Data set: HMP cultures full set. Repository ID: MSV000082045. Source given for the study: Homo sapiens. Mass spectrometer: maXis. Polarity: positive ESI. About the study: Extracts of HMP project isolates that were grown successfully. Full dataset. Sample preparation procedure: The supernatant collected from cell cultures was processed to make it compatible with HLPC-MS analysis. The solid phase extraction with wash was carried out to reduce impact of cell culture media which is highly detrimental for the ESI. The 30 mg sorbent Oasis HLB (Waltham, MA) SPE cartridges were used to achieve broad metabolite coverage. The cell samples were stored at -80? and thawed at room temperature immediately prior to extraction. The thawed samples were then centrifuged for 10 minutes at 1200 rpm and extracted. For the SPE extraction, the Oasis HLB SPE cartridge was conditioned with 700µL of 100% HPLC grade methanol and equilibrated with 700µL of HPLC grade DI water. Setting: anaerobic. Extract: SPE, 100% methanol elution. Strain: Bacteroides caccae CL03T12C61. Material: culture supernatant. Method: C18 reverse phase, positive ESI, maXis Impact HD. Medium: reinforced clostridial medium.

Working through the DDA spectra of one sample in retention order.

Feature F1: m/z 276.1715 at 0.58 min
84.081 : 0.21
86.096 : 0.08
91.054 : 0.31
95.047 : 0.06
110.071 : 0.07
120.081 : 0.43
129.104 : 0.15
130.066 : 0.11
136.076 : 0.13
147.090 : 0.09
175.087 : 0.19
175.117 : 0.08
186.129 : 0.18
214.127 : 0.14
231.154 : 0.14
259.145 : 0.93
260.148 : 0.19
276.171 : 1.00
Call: Composition C15H22N3O2+; not identified further. Likely class: Carboxylic acids and derivatives.
Peak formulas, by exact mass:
- 84.081 C5H10N+
- 86.096 C5H12N+
- 91.054 C7H7+
- 110.071 C5H8N3+
- 120.081 C8H10N+
- 136.076 C8H10NO+
- 147.090 C9H11N2+
- 175.087 C10H11N2O+
- 259.145 C15H19N2O2+
- 276.171 C15H22N3O2+ (precursor)
Candidates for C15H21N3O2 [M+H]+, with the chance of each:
- 3-(4-aminobutyl)-6-benzylpiperazine-2,5-dione, NCCCCC1NC(=O)C(Cc2ccccc2)NC1=O 41%
- something else 59%

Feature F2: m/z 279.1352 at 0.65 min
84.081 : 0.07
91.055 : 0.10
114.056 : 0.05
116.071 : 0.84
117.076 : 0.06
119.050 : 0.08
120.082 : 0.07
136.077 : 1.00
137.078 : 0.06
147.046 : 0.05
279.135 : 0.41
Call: Neutral formula C14H18N2O4 ([M+H]+); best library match tyrosyl-proline, SMILES NC(Cc1ccc(O)cc1)C(=O)N1CCCC1C(=O)O.
Peak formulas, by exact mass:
- 84.081 C5H10N+
- 91.055 C7H7+ benzyl/tropylium
- 116.071 C5H10NO2+
- 136.077 C8H10NO+ tyrosine immonium
- 279.135 C14H19N2O4+ (precursor)

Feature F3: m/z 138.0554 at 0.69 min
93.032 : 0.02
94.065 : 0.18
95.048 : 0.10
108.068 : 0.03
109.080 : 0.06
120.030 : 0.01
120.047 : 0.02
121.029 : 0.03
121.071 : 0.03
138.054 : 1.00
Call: Composition C7H8NO2+; not identified further. Likely class: Benzene and substituted derivatives.
Peak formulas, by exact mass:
- 93.032 C6H5O+
- 94.065 C6H8N+
- 95.048 C6H7O+
- 121.029 C7H5O2+
- 138.054 C7H8NO2+ (precursor)

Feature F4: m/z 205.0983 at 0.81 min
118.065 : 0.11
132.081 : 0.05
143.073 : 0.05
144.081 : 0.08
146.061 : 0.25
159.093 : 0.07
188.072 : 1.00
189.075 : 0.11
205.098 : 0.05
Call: [M+H]+ of Tryptophan (C11H12N2O2); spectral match. NC(Cc1c[nH]c2ccccc12)C(=O)O Ambiguous: O=C(O)CNCc1c[nH]c2ccccc12 fits too.
Peak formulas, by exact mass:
- 118.065 C8H8N+
- 132.081 C9H10N+
- 144.081 C10H10N+
- 146.061 C9H8NO+
- 205.098 C11H13N2O2+ (precursor)

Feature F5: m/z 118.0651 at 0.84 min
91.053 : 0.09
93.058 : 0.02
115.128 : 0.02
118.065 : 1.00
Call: Composition C8H8N+; not identified further.
Peak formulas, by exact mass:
- 91.053 C7H7+
- 118.065 C8H8N+ (precursor)

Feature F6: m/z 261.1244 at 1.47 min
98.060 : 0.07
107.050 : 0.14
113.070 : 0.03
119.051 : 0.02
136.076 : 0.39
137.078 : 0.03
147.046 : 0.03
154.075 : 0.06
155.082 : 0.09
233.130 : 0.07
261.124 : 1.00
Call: Tentative: cyclo(tyrosyl-prolyl) (C14H16N2O3, [M+H]+), O=C1C(Cc2ccc(O)cc2)N=C(O)C2CCCN12, or a close isomer.
Peak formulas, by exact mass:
- 98.060 C5H8NO+
- 107.050 C7H7O+
- 113.070 C5H9N2O+
- 136.076 C8H10NO+
- 155.082 C7H11N2O2+
- 233.130 C13H17N2O2+
- 261.124 C14H17N2O3+ (precursor)

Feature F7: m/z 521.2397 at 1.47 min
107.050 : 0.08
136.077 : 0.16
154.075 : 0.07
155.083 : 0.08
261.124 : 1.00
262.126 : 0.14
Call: Composition C28H33N4O6+; not identified further.
Peak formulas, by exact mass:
- 261.124 C14H17N2O3+

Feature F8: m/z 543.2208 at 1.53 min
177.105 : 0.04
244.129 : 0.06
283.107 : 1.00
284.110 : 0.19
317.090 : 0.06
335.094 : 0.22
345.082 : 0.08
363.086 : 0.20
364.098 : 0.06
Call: Composition C28H32N4NaO6+; not identified further. Likely class: Carboxylic acids and derivatives.
Peak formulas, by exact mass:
- 335.094 C12H16N4NaO6+
- 363.086 C21H15O6+

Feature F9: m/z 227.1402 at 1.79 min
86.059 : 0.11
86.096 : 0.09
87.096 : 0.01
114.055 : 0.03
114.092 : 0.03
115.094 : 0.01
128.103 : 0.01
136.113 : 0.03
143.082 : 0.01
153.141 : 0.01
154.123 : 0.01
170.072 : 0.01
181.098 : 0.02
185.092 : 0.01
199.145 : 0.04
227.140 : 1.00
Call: Neutral formula C11H18N2O3 ([M+H]+); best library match cyclo(L-Leu-L-4-Hyp), SMILES CC(C)CC1NC(=O)C2CC(O)CN2C1=O. Isomers are not excluded.
Peak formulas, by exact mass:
- 86.059 C4H8NO+
- 86.096 C5H12N+
- 114.055 C5H8NO2+
- 114.092 C6H12NO+
- 136.113 C9H14N+
- 143.082 C6H11N2O2+
- 227.140 C11H19N2O3+ (precursor)

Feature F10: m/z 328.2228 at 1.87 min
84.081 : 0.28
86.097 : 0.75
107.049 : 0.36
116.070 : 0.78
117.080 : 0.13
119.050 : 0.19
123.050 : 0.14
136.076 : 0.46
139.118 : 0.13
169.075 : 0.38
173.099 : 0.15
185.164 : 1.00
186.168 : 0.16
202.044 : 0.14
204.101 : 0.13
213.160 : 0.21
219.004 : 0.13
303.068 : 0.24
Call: Composition C16H30N3O4+; not identified further.
Peak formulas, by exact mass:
- 84.081 C5H10N+
- 86.097 C5H12N+
- 107.049 C7H7O+
- 116.070 C5H10NO2+
- 119.050 C8H7O+
- 136.076 C8H10NO+
- 169.075 C11H9N2+
- 185.164 C10H21N2O+
- 213.160 C11H21N2O2+
Candidates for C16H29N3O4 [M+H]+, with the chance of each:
- Leu-Val-Pro, CC(C)CC(N)C(=O)NC(C(=O)N1CCCC1C(=O)O)C(C)C 18%
- Ile-Val-Pro, CCC(C)C(N)C(=O)NC(C(=O)N1CCCC1C(=O)O)C(C)C 14%
- Val-Ile-Pro, CCC(C)C(NC(=O)C(N)C(C)C)C(=O)N1CCCC1C(=O)O 8%
- Val-Leu-Pro, CC(C)CC(NC(=O)C(N)C(C)C)C(=O)N1CCCC1C(=O)O 7%
- something else 53%

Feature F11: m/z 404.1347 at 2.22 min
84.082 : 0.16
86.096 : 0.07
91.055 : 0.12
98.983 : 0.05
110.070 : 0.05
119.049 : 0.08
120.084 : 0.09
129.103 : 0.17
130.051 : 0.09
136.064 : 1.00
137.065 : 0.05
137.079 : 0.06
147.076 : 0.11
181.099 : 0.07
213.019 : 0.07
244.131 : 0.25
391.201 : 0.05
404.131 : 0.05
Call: Ion C14H23N5O7P+, likely [M+H]+ of C14H22N5O7P; structure open. Likely class: Purine nucleotides.
Peak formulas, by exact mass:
- 84.082 C5H10N+
- 86.096 C5H12N+
- 91.055 C7H7+
- 98.983 H4O4P+
- 110.070 C5H8N3+
- 119.049 C8H7O+
- 129.103 C6H13N2O+
- 147.076 C5H11N2O3+
- 404.131 C14H23N5O7P+ (precursor)

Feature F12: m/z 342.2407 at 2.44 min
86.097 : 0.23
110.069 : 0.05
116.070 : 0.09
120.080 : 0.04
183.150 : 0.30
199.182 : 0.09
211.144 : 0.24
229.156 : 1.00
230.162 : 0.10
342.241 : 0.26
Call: [M+H]+ of C17H31N3O4: diprotin A, CCC(C)C(N)C(=O)N1CCCC1C(=O)NC(C(=O)O)C(C)CC, or an isomer much like it. Likely class: Carboxylic acids and derivatives.
Peak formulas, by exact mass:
- 86.097 C5H12N+
- 116.070 C5H10NO2+
- 120.080 C8H10N+
- 211.144 C11H19N2O2+
- 229.156 C14H19N3+•
- 342.241 C17H32N3O4+ (precursor)
Candidates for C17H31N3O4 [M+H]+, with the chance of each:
- diprotin A, CCC(C)C(N)C(=O)N1CCCC1C(=O)NC(C(=O)O)C(C)CC 19%
- Leu-Pro-Ile, CCC(C)C(NC(=O)C1CCCN1C(=O)C(N)CC(C)C)C(=O)O 7%
- Ile-Pro-Leu, CCC(C)C(N)C(=O)N1CCCC1C(=O)NC(CC(C)C)C(=O)O 6%
- Leu-Pro-Leu, CC(C)CC(N)C(=O)N1CCCC1C(=O)NC(CC(C)C)C(=O)O 5%
- something else 63%

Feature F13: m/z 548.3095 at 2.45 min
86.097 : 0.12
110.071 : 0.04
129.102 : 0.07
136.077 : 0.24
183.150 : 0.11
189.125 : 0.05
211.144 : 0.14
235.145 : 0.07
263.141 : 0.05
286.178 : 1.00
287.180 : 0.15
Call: Composition C27H42N5O7+; not identified further. Likely class: Polypeptides.
Peak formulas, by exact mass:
- 86.097 C5H12N+
- 110.071 C5H8N3+
- 129.102 C6H13N2O+
- 183.150 C10H19N2O+
- 211.144 C11H19N2O2+

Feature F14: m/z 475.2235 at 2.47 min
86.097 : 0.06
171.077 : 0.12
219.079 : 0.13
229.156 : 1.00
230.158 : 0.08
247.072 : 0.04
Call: Ion C20H35N4O7S+, likely [M+H]+ of C20H34N4O7S; structure open.
Peak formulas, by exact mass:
- 86.097 C5H12N+
- 171.077 C7H11N2O3+
- 229.156 C11H21N2O3+
Candidates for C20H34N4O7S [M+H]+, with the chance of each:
- CCC(C)C(NC(=O)C1CCCN1C(=O)C(CCSC)NC(=O)C(N)CC(=O)O)C(=O)O (in silico) 12%
- CSCCC(NC(=O)C(N)CC(=O)O)C(=O)N1CCCC1C(=O)NC(CC(C)C)C(=O)O (in silico) 4%
- something else 84%

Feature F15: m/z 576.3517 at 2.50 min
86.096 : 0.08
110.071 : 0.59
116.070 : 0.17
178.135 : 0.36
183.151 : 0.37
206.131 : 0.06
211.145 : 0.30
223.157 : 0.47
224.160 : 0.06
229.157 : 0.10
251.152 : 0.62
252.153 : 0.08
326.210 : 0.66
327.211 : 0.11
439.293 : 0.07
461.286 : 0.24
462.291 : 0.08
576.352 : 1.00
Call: Ion C28H46N7O6+, likely [M+H]+ of C28H45N7O6; structure open. Likely class: Polypeptides.
Peak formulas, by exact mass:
- 86.096 C5H12N+
- 110.071 C5H8N3+
- 116.070 C5H10NO2+
- 178.135 C12H18O+•
- 223.157 C13H21NO2+•
- 229.157 C16H21O+
- 576.352 C28H46N7O6+ (precursor)
Candidates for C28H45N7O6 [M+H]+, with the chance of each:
- CC(C)CC(NC(=O)C1CCCN1C(=O)C(CC(C)C)NC(=O)C(N)Cc1cnc[nH]1)C(=O)N1CCCC1C(=O)O 13%
- CCC(C)C(NC(=O)C1CCCN1C(=O)C(NC(=O)C(N)Cc1cnc[nH]1)C(C)CC)C(=O)N1CCCC1C(=O)O (in silico) 4%
- CCC(C)C(NC(=O)C(N)Cc1cnc[nH]1)C(=O)N1CCCC1C(=O)NC(CC(C)C)C(=O)N1CCCC1C(=O)O (in silico) 3%
- something else 80%

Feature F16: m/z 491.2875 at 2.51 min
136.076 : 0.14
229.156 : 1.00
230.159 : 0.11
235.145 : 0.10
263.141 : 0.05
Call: Ion C25H39N4O6+, likely [M+H]+ of C25H38N4O6; structure open. Likely class: Carboxylic acids and derivatives.
Peak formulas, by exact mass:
- 136.076 C8H10NO+
- 229.156 C14H19N3+•
Candidates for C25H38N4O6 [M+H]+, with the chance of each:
- tyrosyl-l-valyl-l-prolyl-l-leucine, CC(C)CC(NC(=O)C1CCCN1C(=O)C(NC(=O)C(N)Cc1ccc(O)cc1)C(C)C)C(=O)O 46%
- CCC(C)C(NC(=O)C1CCCN1C(=O)C(NC(=O)C(N)Cc1ccc(O)cc1)C(C)C)C(=O)O (in silico) 9%
- something else 45%

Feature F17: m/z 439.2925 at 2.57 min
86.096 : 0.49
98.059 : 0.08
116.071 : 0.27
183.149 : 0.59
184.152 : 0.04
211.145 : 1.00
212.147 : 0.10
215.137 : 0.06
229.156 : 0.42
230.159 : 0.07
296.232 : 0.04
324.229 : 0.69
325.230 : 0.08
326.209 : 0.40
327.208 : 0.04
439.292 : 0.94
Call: Ion C22H39N4O5+, likely [M+H]+ of C22H38N4O5; structure open. Likely class: Polypeptides.
Peak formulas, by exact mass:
- 86.096 C5H12N+
- 98.059 C5H8NO+
- 116.071 C5H10NO2+
- 183.149 C10H19N2O+
- 211.145 C11H19N2O2+
- 215.137 C10H19N2O3+
- 229.156 C14H19N3+•
- 296.232 C16H30N3O2+
- 326.209 C21H28NO2+
- 439.292 C22H39N4O5+ (precursor)
Candidates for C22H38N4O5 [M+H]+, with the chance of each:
- CC(C)CC(N)C(=O)N1CCCC1C(=O)NC(CC(C)C)C(=O)N1CCCC1C(=O)O (in silico) 7%
- CCC(C)C(N)C(=O)N1CCCC1C(=O)NC(CC(C)C)C(=O)N1CCCC1C(=O)O (in silico) 4%
- CCC(C)C(NC(=O)C1CCCN1C(=O)C(N)CC(C)C)C(=O)N1CCCC1C(=O)O (in silico) 3%
- something else 86%

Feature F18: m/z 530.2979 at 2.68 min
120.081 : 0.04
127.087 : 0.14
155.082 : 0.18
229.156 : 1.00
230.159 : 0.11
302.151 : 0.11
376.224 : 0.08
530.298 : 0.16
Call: Ion C27H40N5O6+, likely [M+H]+ of C27H39N5O6; structure open. Likely class: Polypeptides.
Peak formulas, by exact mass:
- 120.081 C8H10N+
- 127.087 C6H11N2O+
- 155.082 C7H11N2O2+
- 229.156 C11H21N2O3+
- 530.298 C27H40N5O6+ (precursor)
Candidates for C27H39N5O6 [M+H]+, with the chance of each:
- CCC(C)C(NC(=O)C1CCCN1C(=O)C(Cc1ccccc1)NC(=O)C1CCCN1C(=O)CN)C(=O)O 49%
- CC(C)CC(NC(=O)C1CCCN1C(=O)C(Cc1ccccc1)NC(=O)C1CCCN1C(=O)CN)C(=O)O 21%
- something else 30%

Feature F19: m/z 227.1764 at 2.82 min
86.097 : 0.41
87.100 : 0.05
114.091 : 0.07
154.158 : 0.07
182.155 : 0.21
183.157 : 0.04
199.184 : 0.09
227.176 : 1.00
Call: Ion C12H23N2O2+, likely [M+H]+ of C12H22N2O2; structure open. Likely class: Carboxylic acids and derivatives.
Peak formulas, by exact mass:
- 86.097 C5H12N+
- 114.091 C6H12NO+
- 154.158 C10H20N+
- 182.155 C11H20NO+
- 227.176 C12H23N2O2+ (precursor)
Candidates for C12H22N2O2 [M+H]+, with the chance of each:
- Cyclo(L-leucyl-leucyl), CC(C)CC1NC(=O)C(CC(C)C)NC1=O 51%
- Cyclo-(Leu-Ile), CCC(C)C1N=C(O)C(CC(C)C)N=C1O 4%
- something else 45%

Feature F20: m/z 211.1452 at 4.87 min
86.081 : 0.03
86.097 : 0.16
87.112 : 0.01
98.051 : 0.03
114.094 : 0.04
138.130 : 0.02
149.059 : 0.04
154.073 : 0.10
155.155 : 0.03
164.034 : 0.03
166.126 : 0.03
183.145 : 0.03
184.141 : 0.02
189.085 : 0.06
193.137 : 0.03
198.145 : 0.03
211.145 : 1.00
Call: Unassigned.

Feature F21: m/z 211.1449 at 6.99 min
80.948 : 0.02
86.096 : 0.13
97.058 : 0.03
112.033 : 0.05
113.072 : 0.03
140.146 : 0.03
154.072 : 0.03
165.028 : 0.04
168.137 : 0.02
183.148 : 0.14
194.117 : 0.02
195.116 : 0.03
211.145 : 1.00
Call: Composition C11H19N2O2+; not identified further. Likely class: Carboxylic acids and derivatives.
Peak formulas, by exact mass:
- 86.096 C5H12N+
- 168.137 C10H18NO+
- 183.148 C10H19N2O+
- 194.117 C11H16NO2+
- 211.145 C11H19N2O2+ (precursor)
Candidates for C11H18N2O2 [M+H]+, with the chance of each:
- Cyclo(proline-leucine), CC(C)CC1NC(=O)C2CCCN2C1=O 16%
- something else 84%

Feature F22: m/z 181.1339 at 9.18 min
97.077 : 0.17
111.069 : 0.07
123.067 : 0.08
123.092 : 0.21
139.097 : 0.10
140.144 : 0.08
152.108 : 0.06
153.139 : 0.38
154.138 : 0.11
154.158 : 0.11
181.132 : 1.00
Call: Ion C10H17N2O+, likely [M+H]+ of C10H16N2O; structure open.
Peak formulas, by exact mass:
- 123.067 C7H9NO+•
- 123.092 C7H11N2+
- 152.108 C9H14NO+
- 153.139 C9H17N2+
- 181.132 C10H17N2O+ (precursor)
Candidates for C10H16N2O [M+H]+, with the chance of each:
- 4-ethyl-5-(2-methylpropyl)-1H-imidazole-2-carbaldehyde, CCc1nc(C=O)[nH]c1CC(C)C 14%
- N-(6-butyl-2,3-dihydropyridin-5-yl)formamide, CCCCC1=NCCC=C1NC=O 5%
- 2-(3-tert-butyl-1-methylpyrazol-5-yl)acetaldehyde, Cn1nc(C(C)(C)C)cc1CC=O 4%
- something else 77%

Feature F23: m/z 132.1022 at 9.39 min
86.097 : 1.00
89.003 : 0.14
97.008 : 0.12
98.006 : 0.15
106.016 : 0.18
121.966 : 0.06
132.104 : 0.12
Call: Ion C6H14NO2+, likely [M+H]+ of C6H13NO2; structure open. Likely class: Carboxylic acids and derivatives.
Peak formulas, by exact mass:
- 86.097 C5H12N+
Candidates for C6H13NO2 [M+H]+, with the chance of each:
- Leucine, CC(C)CC(N)C(=O)O 6%
- Isoleucine, CCC(C)C(N)C(=O)O 6%
- Norleucine, CCCCC(N)C(=O)O 4%
- something else 84%
